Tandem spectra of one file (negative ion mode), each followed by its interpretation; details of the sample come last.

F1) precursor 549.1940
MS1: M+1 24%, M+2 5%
m/z 274.0930;999 C11H16NO7- | 89.0241;258 C3H5O3- | 275.0964;45
Best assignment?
Composition C22H33N2O14-; not identified further. RT 180 s. CE 35.

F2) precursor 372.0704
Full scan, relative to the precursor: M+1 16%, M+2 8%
m/z 274.0928;999 C11H16NO7- (loss of H3PO4) | 59.0134;485 C2H3O2- | 89.0239;362 C3H5O3- | 92.9274;315 | 144.0945;194 | 110.8642;167 | 129.9924;161
Annotation?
Level 4: C11H20NO11P | [M-H]-. RT 184 s. CE 35.

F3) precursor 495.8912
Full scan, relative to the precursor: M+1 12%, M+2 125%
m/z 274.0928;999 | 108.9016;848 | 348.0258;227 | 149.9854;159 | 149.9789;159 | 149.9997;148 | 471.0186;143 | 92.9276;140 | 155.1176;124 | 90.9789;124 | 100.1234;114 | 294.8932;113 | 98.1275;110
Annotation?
No confident match or formula. RT 184 s. CE 35.

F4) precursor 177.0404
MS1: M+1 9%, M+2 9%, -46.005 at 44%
m/z 87.0084;999 C3H3O3- (loss of C3H6O3) | 57.0341;110 C3H5O- | 59.0134;100 C2H3O2- | 129.0190;63 C5H5O4- (loss of CH4O2) | 149.9788;42 | 149.9995;42 | 150.0066;33 | 63.9554;32 | 149.9854;31 | 161.8093;30
Identity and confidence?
Composition C6H9O6-; not identified further. RT 191 s. CE 35.

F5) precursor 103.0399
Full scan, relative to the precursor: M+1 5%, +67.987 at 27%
m/z 57.0343;999 C3H5O- (loss of CH2O2) | 85.0291;382 C4H5O2- (loss of H2O) | 59.0134;252 C2H3O2- (loss of C2H4O) | 103.0394;186 C4H7O3- precursor | 101.0241;93 | 85.0476;79
Best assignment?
Composition C4H7O3-; not identified further. RT 192 s. CE 35.

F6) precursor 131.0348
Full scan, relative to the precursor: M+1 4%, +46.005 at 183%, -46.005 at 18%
m/z 57.0341;999 C3H5O- (loss of C2H2O3) | 87.0447;564 C4H7O2- (loss of CO2) | 119.0826;330 | 69.0457;325
Which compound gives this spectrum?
Composition C5H7O4-; not identified further. RT 192 s. CE 35.

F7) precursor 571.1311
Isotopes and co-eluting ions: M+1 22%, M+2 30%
m/z 267.0732;999 | 135.0309;228 C5H3N4O- | 303.0498;48 | 268.0771;37
Best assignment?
Composition C20H24ClN8O10-; not identified further. Another ion of the same compound would help confirm this. RT 215 s. CE 35.

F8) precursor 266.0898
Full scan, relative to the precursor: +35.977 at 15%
m/z 135.0308;999 C5H3N4O- | 150.0417;98 C5H4N5O- | 92.0250;66 C4H2N3- | 108.0200;48 C4H2N3O- | 133.0151;37 | 266.0893;32 C10H12N5O4- precursor
What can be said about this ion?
Likely formula C10H13N5O4 ([M-H]-, ion C10H12N5O4-). Likely class: Purine nucleosides. RT 228 s. CE 35.
Ranked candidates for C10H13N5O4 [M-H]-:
  2'-Deoxyguanosine, N=c1nc(O)c2ncn(C3CC(O)C(CO)O3)c2[nH]1 (0.08)
  NC1C(O)C(CO)OC1n1cnc2c(=O)[nH]cnc21 (0.05)
  Nc1nc2c(ncn2CC2(CO)OC2CO)c(=O)[nH]1 (0.04)
  something else (0.83)

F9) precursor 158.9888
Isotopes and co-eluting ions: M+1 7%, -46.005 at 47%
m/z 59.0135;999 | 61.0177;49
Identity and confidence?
No confident match or formula. RT 230 s. CE 35.

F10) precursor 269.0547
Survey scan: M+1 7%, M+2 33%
m/z 143.0457;999 C5H7N2O3- | 110.8985;182 | 115.0505;153 C4H7N2O2- | 233.0779;134 C8H13N2O6- (loss of HCl) | 125.0354;130 C5H5N2O2- | 101.0353;102 C3H5N2O2- | 119.9474;99 | 61.9879;93 | 189.0499;86 | 164.8105;78 | 123.9744;75
Identity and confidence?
Likely formula C8H14N2O6 ([M+Cl]-, ion C8H14ClN2O6-). RT 254 s. CE 35.
Ranked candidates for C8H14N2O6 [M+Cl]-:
  O=CNCC(=O)NC1OC(CO)C(O)C1O (0.25)
  O=CNCC(=O)NC1OCC(O)C(O)C1O (in silico) (0.10)
  NC(=O)CN(C=O)C1OC(CO)C(O)C1O (0.06)
  something else (0.59)

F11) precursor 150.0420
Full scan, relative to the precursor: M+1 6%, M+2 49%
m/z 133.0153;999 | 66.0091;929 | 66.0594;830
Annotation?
Composition C5H4N5O-; not identified further. Possibly formed in the source. RT 295 s. CE 35.

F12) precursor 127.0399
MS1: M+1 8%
m/z 59.0135;999 C2H3O2- (loss of C4H4O) | 76.0611;101 | 120.8502;97 | 52.0563;89 | 96.9939;82
Annotation?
Composition C6H7O3-; not identified further. RT 301 s. CE 35.

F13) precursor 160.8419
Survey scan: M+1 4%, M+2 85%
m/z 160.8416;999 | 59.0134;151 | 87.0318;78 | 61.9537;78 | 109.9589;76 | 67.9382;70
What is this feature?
No confident match or formula. RT 319 s. CE 35.

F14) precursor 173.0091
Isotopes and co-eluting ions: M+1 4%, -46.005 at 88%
m/z 85.0292;999 C4H5O2- (loss of C2O4) | 129.0190;90 C5H5O4- (loss of CO2) | 111.0083;65 C5H3O3- (loss of CH2O3) | 53.0647;35 | 79.9832;33 | 89.0187;31
Annotation?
Composition C6H5O6-; not identified further. Likely class: Carboxylic acids and derivatives. RT 327 s. CE 35.

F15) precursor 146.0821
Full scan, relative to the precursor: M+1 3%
m/z 59.0135;999 C2H3O2- (loss of C4H9NO) | 146.0815;128 C6H12NO3- precursor | 57.0341;95 C3H5O- (loss of C3H7NO2) | 128.1126;65 | 86.9956;60 | 124.9858;58 | 74.0243;52 C2H4NO2- (loss of C4H8O) | 57.0763;50
What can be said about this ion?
Likely formula C6H13NO3 ([M-H]-, ion C6H12NO3-). RT 331 s. CE 35.

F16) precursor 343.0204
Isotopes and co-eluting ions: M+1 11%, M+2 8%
m/z 245.0429;999 C6H14O8P- (loss of H3PO4) | 152.9954;640 C3H6O5P- | 78.9587;467 O3P- | 171.0060;200 C3H8O6P- | 283.2632;174 | 64.9985;51 | 84.0168;37 | 212.7618;37
Best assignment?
Level 4: C6H17O12P2-. RT 336 s. CE 35.

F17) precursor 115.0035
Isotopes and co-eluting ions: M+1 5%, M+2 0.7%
m/z 71.0135;999 C3H3O2- (loss of CO2) | 115.0031;79 C4H3O4- precursor | 71.0497;58 | 59.0133;34
Annotation?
Likely formula C4H4O4 ([M-H]-, ion C4H3O4-). RT 349 s. CE 35.
Ranked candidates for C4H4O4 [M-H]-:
  Fumaric acid, O=C(O)C=CC(=O)O (0.41)
  something else (0.59)

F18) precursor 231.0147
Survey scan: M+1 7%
m/z 115.0033;999 C4H3O4- | 71.0135;743 C3H3O2- | 106.0235;54 | 59.0135;53 C2H3O2- | 183.2016;49
Identity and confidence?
Composition C8H7O8-; not identified further. RT 352 s. CE 35.

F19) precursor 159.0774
m/z 59.0135;999 C2H3O2- | 61.0178;62 | 88.0398;43 C3H6NO2- (loss of C3H5NO)
Annotation?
Composition C6H11N2O3-; not identified further. RT 357 s. CE 35.

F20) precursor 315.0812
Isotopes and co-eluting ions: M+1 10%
m/z 146.0454;999 C5H8NO4- | 102.0556;492 C4H8NO2- | 128.0349;416 C5H6NO3- | 168.0274;332 C5H7NNaO4- | 255.2325;193 | 96.9692;141 | 100.0399;44 C4H6NO2-
Annotation?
Composition C10H16N2NaO8-; not identified further. Likely class: Carboxylic acids and derivatives. Another ion of the same compound would help confirm this. RT 366 s. CE 35.

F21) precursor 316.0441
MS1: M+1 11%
m/z 96.9693;999 H2O4P- | 78.9587;254 O3P- | 255.2328;160 | 168.9902;113 C3H6O6P- | 256.2360;59 | 103.0733;32
What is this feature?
Likely formula C8H16NO10P ([M-H]-, ion C8H15NO10P-). RT 372 s. CE 35.

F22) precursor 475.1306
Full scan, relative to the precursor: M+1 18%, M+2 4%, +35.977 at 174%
m/z 133.0138;999 C4H5O5- | 115.0033;287 C4H3O4- | 71.0135;56 C3H3O2-
Annotation?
Tentative composition C16H27O16-. RT 372 s. CE 35.

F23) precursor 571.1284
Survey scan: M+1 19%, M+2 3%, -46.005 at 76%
m/z 96.9692;999 H2O4P- | 229.0115;791 C5H10O8P- | 78.9587;317 O3P- | 138.9799;198 C2H4O5P- | 211.0011;79 C5H8O7P- | 288.7086;51 | 171.0059;45 C3H8O6P- | 113.1554;42 | 508.9040;42 | 405.4400;42 | 64.0101;42 | 367.2152;42 | 279.0729;41 | 152.0995;38 | 132.9181;37 | 157.1522;37 | 51.9087;35
Best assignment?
Tentative composition C17H32O19P-. Another ion of the same compound would help confirm this. RT 373 s. CE 35.

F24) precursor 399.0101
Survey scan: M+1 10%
m/z 96.9692;999 H2O4P- | 78.9587;478 O3P- | 229.0112;345 C5H10O8P- | 138.9797;124 C2H4O5P- | 300.0465;72 | 288.8870;60 | 355.1063;50 | 51.9551;48 | 140.1021;47
What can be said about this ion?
Likely formula C8H18O14P2 ([M-H]-, ion C8H17O14P2-). Likely class: Organooxygen compounds. RT 375 s. CE 35.
Ranked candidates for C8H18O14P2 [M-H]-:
  O=C(C(O)C(O)COP(=O)(O)O)C(O)C(O)C(O)COP(=O)(O)O (in silico) (0.19)
  O=P(O)(O)OCC(O)C(O)C1OC(OP(=O)(O)O)C(O)C(O)C1O (0.04)
  something else (0.77)

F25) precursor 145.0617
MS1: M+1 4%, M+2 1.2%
m/z 127.0509;999 C5H7N2O2- (loss of H2O) | 59.0135;688 C2H3O2- (loss of C3H6N2O) | 84.0451;418 C4H6NO- (loss of CH3NO2) | 145.0612;417 C5H9N2O3- precursor | 109.0402;294 C5H5N2O- (loss of 2 H2O) | 74.0244;273 C2H4NO2- (loss of C3H5NO) | 128.0345;239 C5H6NO3- (loss of NH3) | 58.0295;177 C2H4NO- (loss of C3H5NO2) | 101.0714;161 C4H9N2O- (loss of CO2) | 61.0635;139 | 70.9596;121
What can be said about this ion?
Composition C5H9N2O3-; not identified further. RT 378 s. CE 35.

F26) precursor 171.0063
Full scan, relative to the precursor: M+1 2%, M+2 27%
m/z 78.9587;999 O3P- (loss of C3H8O3) | 96.9692;124 H2O4P- (loss of C3H6O2) | 171.0059;37 C3H8O6P- precursor
Annotation?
Composition C3H8O6P-; not identified further. RT 380 s. CE 35.

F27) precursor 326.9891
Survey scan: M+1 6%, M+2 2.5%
m/z 96.9693;999 H2O4P- | 78.9587;613 O3P- | 229.0115;359 C5H10O8P- (loss of H3PO4) | 138.9799;155 C2H4O5P- | 154.9746;60 C2H4O6P- | 211.0009;46
What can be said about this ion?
Composition C5H13O12P2-; not identified further. RT 382 s. CE 35.

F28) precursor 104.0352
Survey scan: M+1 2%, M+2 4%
m/z 74.0244;999 C2H4NO2- (loss of CH2O) | 104.0348;219 C3H6NO3- precursor | 82.9289;126 | 93.0337;110
Which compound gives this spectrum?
Likely formula C3H7NO3 ([M-H]-, ion C3H6NO3-). RT 383 s. CE 35.
Ranked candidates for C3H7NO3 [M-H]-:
  SERINE, NC(CO)C(=O)O (0.26)
  something else (0.74)

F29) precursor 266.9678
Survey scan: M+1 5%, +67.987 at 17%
m/z 96.9692;999 H2O4P- | 78.9587;430 O3P- | 168.9902;129 C3H6O6P- (loss of H3PO4) | 238.9798;53 | 193.8988;52 | 176.8655;45 | 201.9914;44 | 126.8406;38
What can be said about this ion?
Likely formula C3H10O10P2 ([M-H]-, ion C3H9O10P2-). RT 384 s. CE 35.
Ranked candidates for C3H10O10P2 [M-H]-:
  (1,2-dihydroxy-3-phosphonooxypropyl) dihydrogen phosphate, O=P(O)(O)OCC(O)C(O)OP(=O)(O)O (0.24)
  O=P(O)(O)OCC(O)(O)COP(=O)(O)O (in silico) (0.07)
  something else (0.69)

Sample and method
Sample origin: Vibrio cholerae
MS platform: Thermo Fusion Orbitrap
Study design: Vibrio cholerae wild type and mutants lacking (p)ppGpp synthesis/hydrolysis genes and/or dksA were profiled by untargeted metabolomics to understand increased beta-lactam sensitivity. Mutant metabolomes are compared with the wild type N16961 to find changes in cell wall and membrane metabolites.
Material: bacterial cells
Method: hilic neg
Strain: N16961 background
Run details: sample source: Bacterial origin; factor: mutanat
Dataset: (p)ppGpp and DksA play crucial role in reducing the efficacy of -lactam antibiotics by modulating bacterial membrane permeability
